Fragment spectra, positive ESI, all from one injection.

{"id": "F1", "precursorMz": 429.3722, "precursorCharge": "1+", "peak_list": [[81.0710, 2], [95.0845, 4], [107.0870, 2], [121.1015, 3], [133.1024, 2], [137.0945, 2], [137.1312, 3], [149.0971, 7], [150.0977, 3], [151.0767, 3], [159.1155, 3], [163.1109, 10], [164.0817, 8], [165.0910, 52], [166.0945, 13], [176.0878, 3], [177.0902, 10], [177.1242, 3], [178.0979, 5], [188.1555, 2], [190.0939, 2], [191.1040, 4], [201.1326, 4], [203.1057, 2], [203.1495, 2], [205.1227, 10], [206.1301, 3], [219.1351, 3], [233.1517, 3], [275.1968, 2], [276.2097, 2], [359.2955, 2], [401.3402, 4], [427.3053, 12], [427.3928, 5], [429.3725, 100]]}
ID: The ion is C29H49O2+. Confidence 0.99. Retention time: 9.7 min.
Peaks:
- m/z 121.1015 C9H13+
- m/z 163.1109 C11H15O+
- m/z 165.0910 C10H13O2+
- m/z 177.0902 C11H13O2+
- m/z 203.1057 C13H15O2+
- m/z 205.1227 C13H17O2+
- m/z 401.3402 C27H45O2+
- m/z 429.3725 C29H49O2+ (precursor)

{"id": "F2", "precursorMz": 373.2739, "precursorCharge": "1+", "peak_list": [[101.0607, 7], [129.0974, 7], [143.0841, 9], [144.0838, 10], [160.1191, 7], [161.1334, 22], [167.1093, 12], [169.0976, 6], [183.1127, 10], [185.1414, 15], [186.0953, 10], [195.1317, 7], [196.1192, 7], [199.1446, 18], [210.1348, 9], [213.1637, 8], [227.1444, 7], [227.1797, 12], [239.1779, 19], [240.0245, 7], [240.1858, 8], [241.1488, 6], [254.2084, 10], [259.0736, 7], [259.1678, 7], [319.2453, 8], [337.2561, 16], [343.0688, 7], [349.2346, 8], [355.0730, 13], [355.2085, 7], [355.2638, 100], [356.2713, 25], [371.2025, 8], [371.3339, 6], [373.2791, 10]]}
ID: The ion is C24H37O3+. Confidence 0.99. Retention time: 9.4 min.
Peaks:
- m/z 161.1334 C12H17+
- m/z 213.1637 C16H21+
- m/z 227.1797 C17H23+
- m/z 355.2638 C24H35O2+
- m/z 356.2713 C24H36O2+•

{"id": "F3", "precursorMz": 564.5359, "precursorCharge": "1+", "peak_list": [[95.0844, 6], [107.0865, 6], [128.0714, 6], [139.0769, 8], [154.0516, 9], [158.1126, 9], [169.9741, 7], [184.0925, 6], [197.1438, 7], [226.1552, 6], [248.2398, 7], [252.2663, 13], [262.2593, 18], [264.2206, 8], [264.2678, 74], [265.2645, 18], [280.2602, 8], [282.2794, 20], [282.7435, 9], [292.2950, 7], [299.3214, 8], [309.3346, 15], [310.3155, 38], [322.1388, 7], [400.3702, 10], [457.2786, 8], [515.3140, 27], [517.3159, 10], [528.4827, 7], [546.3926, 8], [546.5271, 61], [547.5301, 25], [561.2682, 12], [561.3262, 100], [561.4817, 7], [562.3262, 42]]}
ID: Cer 18:1;O2/18:1, C36H69NO3, [M+H]+; ceramide by its class-specific fragments. Retention time: 10.0 min.
Peaks:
- m/z 107.0865 C8H11+
- m/z 128.0714 C6H10NO2+
- m/z 264.2678 C18H34N+
- m/z 282.2794 C18H36NO+

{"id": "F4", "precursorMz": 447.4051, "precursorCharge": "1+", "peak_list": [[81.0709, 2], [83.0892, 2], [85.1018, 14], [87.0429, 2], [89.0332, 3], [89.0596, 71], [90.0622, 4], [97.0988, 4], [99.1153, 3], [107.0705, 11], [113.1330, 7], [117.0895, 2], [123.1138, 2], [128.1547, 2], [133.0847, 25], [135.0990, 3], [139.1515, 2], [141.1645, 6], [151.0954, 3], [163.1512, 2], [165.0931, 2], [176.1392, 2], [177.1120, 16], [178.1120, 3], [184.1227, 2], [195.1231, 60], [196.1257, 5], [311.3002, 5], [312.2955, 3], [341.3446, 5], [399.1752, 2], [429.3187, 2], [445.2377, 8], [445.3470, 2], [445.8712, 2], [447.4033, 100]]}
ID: Ion C26H55O5+, likely [M+H]+ of C26H54O5; structure open. Confidence 0.93. Retention time: 8.5 min.
Peaks:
- m/z 85.1018 C6H13+
- m/z 107.0705 C4H11O3+
- m/z 113.1330 C8H17+
- m/z 141.1645 C10H21+
- m/z 195.1231 C8H19O5+
- m/z 447.4033 C26H55O5+ (precursor)
Possible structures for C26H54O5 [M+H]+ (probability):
- 0.49 2-[2-[2-(2-octadecoxyethoxy)ethoxy]ethoxy]ethanol, CCCCCCCCCCCCCCCCCCOCCOCCOCCOCCO
- 0.51 something else

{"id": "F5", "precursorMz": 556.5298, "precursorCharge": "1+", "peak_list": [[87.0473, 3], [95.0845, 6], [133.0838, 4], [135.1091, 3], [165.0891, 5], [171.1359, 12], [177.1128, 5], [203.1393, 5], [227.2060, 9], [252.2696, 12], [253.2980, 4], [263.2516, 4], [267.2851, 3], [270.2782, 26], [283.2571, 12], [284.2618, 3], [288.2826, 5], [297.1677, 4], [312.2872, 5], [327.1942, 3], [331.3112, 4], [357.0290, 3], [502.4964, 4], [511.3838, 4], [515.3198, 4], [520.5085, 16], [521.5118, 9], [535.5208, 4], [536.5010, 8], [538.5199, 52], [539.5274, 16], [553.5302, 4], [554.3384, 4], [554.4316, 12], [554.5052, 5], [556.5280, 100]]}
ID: The ion is C34H70NO4+. Confidence 0.95. Retention time: 9.3 min.
Peaks:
- m/z 252.2696 C17H34N+
- m/z 270.2782 C17H36NO+
- m/z 502.4964 C34H64NO+
- m/z 520.5085 C34H66NO2+
- m/z 538.5199 C34H68NO3+
- m/z 556.5280 C34H70NO4+ (precursor)

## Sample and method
Source: Homo sapiens
Acquired on: maXis impact HD
Extract: 90% ethanol-water
Material: stool (fecal swab)
Method: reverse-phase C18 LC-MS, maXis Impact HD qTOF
Title: American Gut Phase 1 - Metabolomics
